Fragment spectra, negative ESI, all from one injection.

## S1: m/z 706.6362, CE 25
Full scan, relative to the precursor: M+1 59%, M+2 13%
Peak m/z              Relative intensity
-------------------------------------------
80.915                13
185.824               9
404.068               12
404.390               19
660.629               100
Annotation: The ion is C44H84NO5-. It comes off at 13.4 min.
Peak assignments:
- m/z 404.390 C27H50NO-
- m/z 660.629 C43H82NO3- (loss of CH2O2)

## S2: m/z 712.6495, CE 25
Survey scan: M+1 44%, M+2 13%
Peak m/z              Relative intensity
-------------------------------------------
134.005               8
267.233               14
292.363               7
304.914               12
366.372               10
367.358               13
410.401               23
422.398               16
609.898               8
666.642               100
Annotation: The ion is C43H86NO6-. Class: Sphingolipids. It comes off at 13.5 min.
Peak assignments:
- m/z 267.233 C17H31O2-
- m/z 367.358 C24H47O2-
- m/z 410.401 C26H52NO2-
- m/z 666.642 C42H84NO4- (loss of CH2O2)

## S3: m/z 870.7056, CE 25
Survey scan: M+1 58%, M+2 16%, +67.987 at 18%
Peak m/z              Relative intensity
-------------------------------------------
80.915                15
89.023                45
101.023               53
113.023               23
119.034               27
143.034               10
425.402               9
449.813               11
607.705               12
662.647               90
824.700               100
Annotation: The ion is C50H96NO10-. Class: Sphingolipids. It comes off at 13.5 min.
Peak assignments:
- m/z 143.034 C6H7O4-
- m/z 662.647 C43H84NO3-
- m/z 824.700 C49H94NO8- (loss of CH2O2)

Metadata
Sample origin: Homo sapiens
Acquired on: Thermo Q Exactive Orbitrap
Extract: methanol-chloroform lipid extraction
Genotype: STBD1 knockdown (shSTBD1)
Medium: DMEM with 10% fetal bovine serum
Strain: RCC4
Method: negative ion mode
Material: renal cancer cells
Dataset: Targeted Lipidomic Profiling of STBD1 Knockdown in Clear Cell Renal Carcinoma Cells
